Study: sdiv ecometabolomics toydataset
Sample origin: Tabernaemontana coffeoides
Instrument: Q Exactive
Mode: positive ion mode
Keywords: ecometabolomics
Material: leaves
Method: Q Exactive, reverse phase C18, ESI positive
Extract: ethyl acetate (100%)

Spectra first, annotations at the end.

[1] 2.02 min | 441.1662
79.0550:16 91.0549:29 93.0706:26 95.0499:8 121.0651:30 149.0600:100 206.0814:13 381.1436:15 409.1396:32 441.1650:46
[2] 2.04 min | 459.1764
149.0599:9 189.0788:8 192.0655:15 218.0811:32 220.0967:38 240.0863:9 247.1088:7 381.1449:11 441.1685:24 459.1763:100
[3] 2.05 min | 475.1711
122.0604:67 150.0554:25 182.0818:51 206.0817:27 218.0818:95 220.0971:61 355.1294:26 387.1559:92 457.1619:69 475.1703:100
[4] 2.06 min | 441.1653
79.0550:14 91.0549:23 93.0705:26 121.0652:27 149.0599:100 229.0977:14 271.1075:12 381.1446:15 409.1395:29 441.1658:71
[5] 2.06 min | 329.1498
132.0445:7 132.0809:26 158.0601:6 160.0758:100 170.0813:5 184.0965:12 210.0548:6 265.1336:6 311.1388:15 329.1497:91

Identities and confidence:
1 (441.1662): C23H25N2O7+; most likely C23H24N2O7 as [M+H]+. No structure assigned.
Annotated peaks: 79.0550 = C6H7+ | 91.0549 = C7H7+ | 93.0706 = C7H9+ | 95.0499 = C6H7O+ | 121.0651 = C8H9O+ | 149.0600 = C9H9O2+ | 206.0814 = C11H12NO3+ | 381.1436 = C21H21N2O5+ | 409.1396 = C22H21N2O6+ | 441.1650 = C23H25N2O7+ precursor
2 (459.1764): C23H27N2O8+; most likely C23H26N2O8 as [M+H]+. No structure assigned.
Annotated peaks: 149.0599 = C9H9O2+ | 189.0788 = C11H11NO2+• | 192.0655 = C10H10NO3+ | 218.0811 = C12H12NO3+ | 220.0967 = C12H14NO3+ | 240.0863 = C11H14NO5+ | 247.1088 = C13H15N2O3+ | 381.1449 = C21H21N2O5+ | 441.1685 = C23H25N2O7+ | 459.1763 = C23H27N2O8+ precursor
3 (475.1711): C23H27N2O9+; most likely C23H26N2O9 as [M+H]+. No structure assigned.
Annotated peaks: 122.0604 = C7H8NO+ | 150.0554 = C8H8NO2+ | 182.0818 = C9H12NO3+ | 206.0817 = C11H12NO3+ | 218.0818 = C12H12NO3+ | 220.0971 = C12H14NO3+ | 355.1294 = C19H19N2O5+ | 387.1559 = C20H23N2O6+ | 457.1619 = C23H25N2O8+ | 475.1703 = C23H27N2O9+ precursor
4 (441.1653): C23H25N2O7+; most likely C23H24N2O7 as [M+H]+. No structure assigned.
Annotated peaks: 79.0550 = C6H7+ | 91.0549 = C7H7+ | 93.0705 = C7H9+ | 121.0652 = C8H9O+ | 149.0599 = C9H9O2+ | 229.0977 = C13H13N2O2+ | 271.1075 = C15H15N2O3+ | 381.1446 = C21H21N2O5+ | 409.1395 = C22H21N2O6+ | 441.1658 = C23H25N2O7+ precursor
5 (329.1498): C18H21N2O4+; most likely C18H20N2O4 as [M+H]+. No structure assigned.
Annotated peaks: 132.0445 = C8H6NO+ | 132.0809 = C9H10N+ | 158.0601 = C10H8NO+ | 160.0758 = C10H10NO+ | 170.0813 = C8H12NO3+ | 184.0965 = C9H14NO3+ | 210.0548 = C13H8NO2+ | 265.1336 = C17H17N2O+ | 311.1388 = C18H19N2O3+ | 329.1497 = C18H21N2O4+ precursor
